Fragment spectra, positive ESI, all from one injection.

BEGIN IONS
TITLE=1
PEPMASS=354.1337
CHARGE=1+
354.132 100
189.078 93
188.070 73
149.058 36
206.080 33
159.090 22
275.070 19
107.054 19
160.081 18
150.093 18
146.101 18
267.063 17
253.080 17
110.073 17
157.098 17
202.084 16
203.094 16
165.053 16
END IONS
Composition C20H20NO5+; not identified further. Retention 253 s.
Peak formulas, by exact mass: 354.132 C20H20NO5+ precursor; 275.070 C18H11O3+ (loss of C2H9NO2); 267.063 C16H11O4+ (loss of C4H9NO); 206.080 C11H12NO3+; 203.094 C12H13NO2+•; 189.078 C11H11NO2+•; 188.070 C11H10NO2+; 149.058 C9H9O2+

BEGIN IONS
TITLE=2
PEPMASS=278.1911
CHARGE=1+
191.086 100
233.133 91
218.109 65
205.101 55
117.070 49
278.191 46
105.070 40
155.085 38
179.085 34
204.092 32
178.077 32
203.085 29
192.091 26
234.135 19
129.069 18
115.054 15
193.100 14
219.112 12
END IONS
Putatively Amitriptyline (C20H23N, [M+H]+): c1ccc2c(c1)CCc1ccccc1C2=CCCN(C)C. Retention 356 s.
Peak formulas, by exact mass: 278.191 C20H24N+ precursor; 233.133 C18H17+ (loss of C2H7N); 218.109 C17H14+•; 205.101 C16H13+ (*C=C1c2ccccc2CCc2ccccc21); 204.092 C16H12+•; 193.100 C15H13+ (loss of C5H11N); 191.086 C15H11+ (loss of C5H13N); 179.085 C14H11+ (loss of C6H13N); 178.077 C14H10+•; 155.085 C12H11+; 129.069 C10H9+; 117.070 C9H9+; 115.054 C9H7+; 105.070 C8H9+

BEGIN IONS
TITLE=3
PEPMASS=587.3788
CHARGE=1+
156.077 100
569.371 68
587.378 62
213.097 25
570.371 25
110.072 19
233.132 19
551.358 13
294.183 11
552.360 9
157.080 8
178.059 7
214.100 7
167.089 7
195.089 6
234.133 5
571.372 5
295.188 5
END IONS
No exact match. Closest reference: His-CDCA, CC(CCC(=O)NC(Cc1c[nH]cn1)C(=O)O)C1CCC2C3C(O)CC4CC(O)CCC4(C)C3CCC12C ([M+H]+ 530.3588), shifted by +57.0215 (+C2H3NO). Formula C32H50N4O6, [M+H]+. The link is tentative. Retention 375 s.
Peak formulas, by exact mass: 587.378 C32H51N4O6+ precursor; 569.371 C32H49N4O5+ (loss of H2O); 551.358 C32H47N4O4+ (loss of 2 H2O); 213.097 C8H13N4O3+; 156.077 C6H10N3O2+; 110.072 C5H8N3+

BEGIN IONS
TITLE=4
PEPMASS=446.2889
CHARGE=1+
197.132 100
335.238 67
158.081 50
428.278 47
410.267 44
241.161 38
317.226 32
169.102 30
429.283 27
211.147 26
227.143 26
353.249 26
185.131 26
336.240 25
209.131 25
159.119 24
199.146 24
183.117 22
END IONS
Composition C26H40NO5+; not identified further. Retention 374 s.
Peak formulas, by exact mass: 428.278 C26H38NO4+ (loss of H2O); 410.267 C26H36NO3+ (loss of 2 H2O); 353.249 C24H33O2+ (loss of C2H7NO3); 335.238 C24H31O+; 317.226 C24H29+; 227.143 C16H19O+; 211.147 C16H19+; 209.131 C16H17+; 197.132 C15H17+; 185.131 C14H17+; 183.117 C14H15+; 169.102 C13H13+; 158.081 C7H12NO3+
Candidates for C26H41NO6 [M+H-H2O]+, with the chance of each: 7-oxo-glycodeoxycholate, CC(CCC(=O)NCC(=O)O)C1CCC2C3C(=O)CC4CC(O)CCC4(C)C3CC(O)C12C, p=10%; something else, p=90%

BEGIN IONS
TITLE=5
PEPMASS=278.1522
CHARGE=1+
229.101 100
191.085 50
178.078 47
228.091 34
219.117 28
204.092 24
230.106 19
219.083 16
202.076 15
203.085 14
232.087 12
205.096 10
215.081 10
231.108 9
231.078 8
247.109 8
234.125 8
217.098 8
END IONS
Composition C19H20NO+; not identified further. Class: Dibenzocycloheptenes. Retention 297 s.
Peak formulas, by exact mass: 232.087 C17H12O+•; 229.101 C18H13+ (loss of CH7NO); 228.091 C18H12+•; 219.117 C17H15+ (loss of C2H5NO); 204.092 C16H12+•; 203.085 C16H11+ (loss of C3H9NO); 202.076 C16H10+•; 191.085 C15H11+ (loss of C4H9NO); 178.078 C14H10+•

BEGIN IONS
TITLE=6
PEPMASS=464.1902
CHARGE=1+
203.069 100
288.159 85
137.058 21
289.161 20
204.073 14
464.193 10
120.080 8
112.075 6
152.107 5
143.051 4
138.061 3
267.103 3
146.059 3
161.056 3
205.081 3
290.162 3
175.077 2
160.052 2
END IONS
Ion C23H30NO9+, likely [M+H]+ of C23H29NO9; structure open. Class: Organooxygen compounds. Retention 298 s.
Peak formulas, by exact mass: 464.193 C23H30NO9+ precursor; 288.159 C17H22NO3+; 203.069 C12H11O3+; 152.107 C9H14NO+; 120.080 C8H10N+; 112.075 C6H10NO+
Candidates for C23H29NO9 [M+H]+, with the chance of each: COc1cc(C=CC=CC(=O)N2CCCCC2)ccc1OC1OC(C(=O)O)C(O)C(O)C1O (in silico), p=21%; COc1ccc(C=CC=CC(=O)N2CCCCC2)cc1OC1OC(C(=O)O)C(O)C(O)C1O (in silico), p=3%; something else, p=76%

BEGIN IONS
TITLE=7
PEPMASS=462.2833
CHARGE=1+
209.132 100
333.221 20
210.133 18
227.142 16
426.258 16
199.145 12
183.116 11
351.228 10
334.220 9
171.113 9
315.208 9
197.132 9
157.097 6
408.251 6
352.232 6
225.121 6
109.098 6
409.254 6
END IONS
Composition C26H40NO6+; not identified further. Retention 343 s.
Peak formulas, by exact mass: 408.251 C26H34NO3+ (loss of 3 H2O); 334.220 C16H32NO6+; 333.221 C24H29O+; 315.208 C24H27+; 227.142 C16H19O+; 209.132 C16H17+; 197.132 C15H17+; 183.116 C14H15+

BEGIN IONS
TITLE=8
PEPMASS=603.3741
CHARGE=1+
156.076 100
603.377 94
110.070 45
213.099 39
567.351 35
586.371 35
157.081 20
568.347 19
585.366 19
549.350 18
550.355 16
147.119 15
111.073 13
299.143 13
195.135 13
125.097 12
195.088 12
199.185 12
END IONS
Ion C32H51N4O7+, likely [M+H]+ of C32H50N4O7; structure open. Retention 341 s.
Peak formulas, by exact mass: 603.377 C32H51N4O7+ precursor; 586.371 C32H50N4O6+•; 585.366 C32H49N4O6+ (loss of H2O); 567.351 C32H47N4O5+ (loss of 2 H2O); 549.350 C30H49N2O7+ (loss of C2H2N2); 299.143 C22H19O+; 213.099 C10H15NO4+•; 195.135 C10H17N3O+•; 195.088 C8H11N4O2+; 156.076 C6H10N3O2+; 110.070 C5H8N3+
Candidates for C32H50N4O7 [M+H]+, with the chance of each: CC(CCC(=O)NCC(=O)NC(Cc1cnc[nH]1)C(=O)O)C1CCC2C3C(O)C(O)C4CC(O)CCC4(C)C3CCC12C (in silico), p=14%; CC(CCC(=O)NCC(=O)NC(Cc1cnc[nH]1)C(=O)O)C1CCC2C3C(O)CC4CC(O)CCC4(C)C3CC(O)C12C (in silico), p=9%; CC(CCC(=O)NCC(=O)O)C1CCC2C3C(O)CC4CC(O)CCC4(C)C3CC(NC(Cc3cnc[nH]3)C(=O)O)C12C, p=3%; something else, p=74%

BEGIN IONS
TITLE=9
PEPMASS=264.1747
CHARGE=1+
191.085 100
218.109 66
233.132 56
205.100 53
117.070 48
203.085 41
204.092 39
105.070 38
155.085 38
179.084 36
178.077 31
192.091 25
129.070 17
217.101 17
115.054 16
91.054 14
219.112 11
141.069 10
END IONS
Composition C19H22N+; not identified further. Retention 355 s.
Peak formulas, by exact mass: 233.132 C18H17+ (loss of CH5N); 218.109 C17H14+•; 205.100 C16H13+ (loss of C3H9N); 204.092 C16H12+•; 191.085 C15H11+ (loss of C4H11N); 179.084 C14H11+ (loss of C5H11N); 178.077 C14H10+•; 155.085 C12H11+; 141.069 C11H9+; 129.070 C10H9+; 117.070 C9H9+; 115.054 C9H7+; 105.070 C8H9+; 91.054 C7H7+

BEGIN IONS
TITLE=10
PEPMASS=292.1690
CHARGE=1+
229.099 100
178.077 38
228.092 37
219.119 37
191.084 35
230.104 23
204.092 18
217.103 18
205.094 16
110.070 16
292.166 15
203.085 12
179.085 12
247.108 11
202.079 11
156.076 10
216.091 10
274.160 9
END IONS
Composition C20H22NO+; not identified further. Retention 301 s.
Peak formulas, by exact mass: 292.166 C20H22NO+ precursor; 274.160 C20H20N+ (loss of H2O); 229.099 C18H13+ (loss of C2H9NO); 228.092 C18H12+•; 204.092 C16H12+•; 203.085 C16H11+ (loss of C4H11NO); 191.084 C15H11+; 179.085 C14H11+; 178.077 C14H10+•

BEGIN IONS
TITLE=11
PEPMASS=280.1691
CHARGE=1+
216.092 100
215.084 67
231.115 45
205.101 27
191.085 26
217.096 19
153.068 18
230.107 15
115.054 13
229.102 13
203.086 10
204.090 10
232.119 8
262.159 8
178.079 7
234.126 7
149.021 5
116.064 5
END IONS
Composition C19H22NO+; not identified further. Retention 293 s.
Peak formulas, by exact mass: 262.159 C19H20N+ (loss of H2O); 234.126 C17H16N+ (loss of C2H6O); 231.115 C18H15+ (loss of CH7NO); 230.107 C18H14+•; 216.092 C17H12+•; 205.101 C16H13+ (loss of C3H9NO); 203.086 C16H11+ (loss of C3H11NO); 191.085 C15H11+ (loss of C4H11NO); 115.054 C9H7+

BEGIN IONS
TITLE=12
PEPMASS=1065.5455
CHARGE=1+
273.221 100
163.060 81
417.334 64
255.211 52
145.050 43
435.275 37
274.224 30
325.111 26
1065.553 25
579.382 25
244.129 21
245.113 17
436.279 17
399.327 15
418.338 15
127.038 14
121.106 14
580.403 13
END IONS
[M+H-H2O]+ of C51H86O24: Tomatoside A, CC(CCC1(O)OC2CC3C4CCC5CC(OC6OC(CO)C(OC7OC(CO)C(O)C(O)C7OC7OC(CO)C(O)C(O)C7O)C(O)C6O)CCC5(C)C4CCC3(C)C2C1C)COC1OC(CO)C(O)C(O)C1O, or an isomer much like it. Retention 316 s.
Peak formulas, by exact mass: 1065.553 C51H85O23+ precursor; 435.275 C25H39O6+; 417.334 C27H45O3+; 399.327 C27H43O2+; 325.111 C12H21O10+; 273.221 C19H29O+; 255.211 C19H27+; 163.060 C6H11O5+; 145.050 C6H9O4+; 127.038 C6H7O3+

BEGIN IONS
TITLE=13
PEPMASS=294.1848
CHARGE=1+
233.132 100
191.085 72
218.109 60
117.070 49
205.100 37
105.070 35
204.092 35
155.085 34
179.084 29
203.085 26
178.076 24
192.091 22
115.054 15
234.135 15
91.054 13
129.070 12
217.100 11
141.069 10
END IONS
Composition C20H24NO+; not identified further. Retention 374 s.
Peak formulas, by exact mass: 233.132 C18H17+ (loss of C2H7NO); 218.109 C17H14+•; 217.100 C17H13+ (loss of C3H11NO); 205.100 C16H13+ (loss of C4H11NO); 204.092 C16H12+•; 191.085 C15H11+; 179.084 C14H11+; 178.076 C14H10+•; 155.085 C12H11+; 141.069 C11H9+; 129.070 C10H9+; 117.070 C9H9+; 115.054 C9H7+; 105.070 C8H9+; 91.054 C7H7+

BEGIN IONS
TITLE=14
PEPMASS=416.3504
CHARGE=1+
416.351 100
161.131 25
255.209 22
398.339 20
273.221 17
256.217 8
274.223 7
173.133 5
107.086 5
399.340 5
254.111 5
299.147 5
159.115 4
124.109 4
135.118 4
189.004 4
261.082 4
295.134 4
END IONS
Composition C27H46NO2+; not identified further. Class: Steroids and steroid derivatives. May be an in-source fragment. Retention 319 s.
Peak formulas, by exact mass: 416.351 C27H46NO2+ precursor; 398.339 C27H44NO+ (loss of H2O); 273.221 C19H29O+; 256.217 C19H28+•; 255.209 C19H27+; 173.133 C13H17+; 161.131 C12H17+; 159.115 C12H15+; 135.118 C10H15+; 107.086 C8H11+

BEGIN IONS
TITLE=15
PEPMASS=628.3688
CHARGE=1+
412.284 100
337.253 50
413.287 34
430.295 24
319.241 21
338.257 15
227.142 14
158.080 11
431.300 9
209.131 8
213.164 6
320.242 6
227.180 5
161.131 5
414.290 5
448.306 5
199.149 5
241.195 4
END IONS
Ion C32H54NO11+, likely [M+H]+ of C32H53NO11; structure open. Retention 358 s.
Peak formulas, by exact mass: 448.306 C26H42NO5+; 430.295 C26H40NO4+; 412.284 C23H40O6+•; 337.253 C24H33O+; 319.241 C24H31+; 227.180 C17H23+; 227.142 C16H19O+; 213.164 C16H21+; 209.131 C16H17+; 199.149 C15H19+; 158.080 C7H12NO3+
Candidates for C32H53NO11 [M+H]+, with the chance of each: CC(CCC(=O)NCC(=O)O)C1CCC2C3C(O)CC4CC(OC5OC(CO)C(O)C(O)C5O)CCC4(C)C3CC(O)C12C (in silico), p=18%; something else, p=82%

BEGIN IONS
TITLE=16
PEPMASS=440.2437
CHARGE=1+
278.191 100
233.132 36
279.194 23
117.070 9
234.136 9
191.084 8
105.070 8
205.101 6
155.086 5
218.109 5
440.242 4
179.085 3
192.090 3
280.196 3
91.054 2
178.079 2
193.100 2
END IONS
Composition C26H34NO5+; not identified further. Retention 327 s.
Peak formulas, by exact mass: 440.242 C26H34NO5+ precursor; 278.191 C20H24N+; 233.132 C18H17+; 205.101 C16H13+; 191.084 C15H11+; 155.086 C12H11+; 117.070 C9H9+; 105.070 C8H9+

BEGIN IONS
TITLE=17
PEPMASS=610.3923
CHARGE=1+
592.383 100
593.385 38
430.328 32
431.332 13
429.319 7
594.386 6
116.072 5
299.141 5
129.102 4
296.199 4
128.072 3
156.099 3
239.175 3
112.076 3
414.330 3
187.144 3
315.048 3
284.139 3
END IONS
Ion C33H56NO9+, likely [M+H]+ of C33H55NO9; structure open. Retention 312 s.
Peak formulas, by exact mass: 592.383 C33H54NO8+ (loss of H2O); 429.319 C24H45O6+; 299.141 C22H19O+

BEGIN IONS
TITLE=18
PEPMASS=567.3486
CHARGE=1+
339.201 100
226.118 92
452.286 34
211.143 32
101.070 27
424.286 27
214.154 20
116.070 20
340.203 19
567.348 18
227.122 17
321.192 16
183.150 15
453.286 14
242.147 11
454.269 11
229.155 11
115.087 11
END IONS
Ion C27H47N6O7+, likely [M+H]+ of C27H46N6O7; structure open. Retention 248 s.
Peak formulas, by exact mass: 567.348 C27H47N6O7+ precursor; 454.269 C26H36N3O4+; 452.286 C22H38N5O5+; 339.201 C16H27N4O4+; 242.147 C6H20N5O5+; 229.155 C11H21N2O3+; 226.118 C10H16N3O3+; 214.154 C10H20N3O2+; 211.143 C11H19N2O2+; 183.150 C10H19N2O+; 116.070 C5H10NO2+; 115.087 C5H11N2O+; 101.070 C4H9N2O+

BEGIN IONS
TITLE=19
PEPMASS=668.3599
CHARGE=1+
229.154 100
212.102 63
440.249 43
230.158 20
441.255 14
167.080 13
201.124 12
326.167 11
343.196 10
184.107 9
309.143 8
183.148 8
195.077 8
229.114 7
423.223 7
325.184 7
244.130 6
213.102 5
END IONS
Ion C30H50N7O10+, likely [M+H]+ of C30H49N7O10; structure open. Retention 240 s.
Peak formulas, by exact mass: 326.167 C10H24N5O7+; 229.154 C11H21N2O3+; 229.114 C5H17N4O6+; 212.102 C9H14N3O3+; 201.124 C9H17N2O3+; 195.077 C9H11N2O3+; 184.107 C8H14N3O2+; 183.148 C10H19N2O+

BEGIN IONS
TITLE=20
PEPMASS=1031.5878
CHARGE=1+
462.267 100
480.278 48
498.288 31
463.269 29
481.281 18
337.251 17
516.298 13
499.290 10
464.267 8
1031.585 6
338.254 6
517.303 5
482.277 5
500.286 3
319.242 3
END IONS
Composition C52H91N2O14S2+; not identified further. Class: Steroids and steroid derivatives. Retention 353 s.

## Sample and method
Organisms in the study include: Homo sapiens, Rattus norvegicus
Acquired on: maXis
Preparation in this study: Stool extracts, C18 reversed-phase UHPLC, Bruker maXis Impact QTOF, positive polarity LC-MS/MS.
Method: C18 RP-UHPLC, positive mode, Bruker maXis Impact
Material: stool
Study: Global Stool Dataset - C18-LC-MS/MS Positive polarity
Keywords: Stool
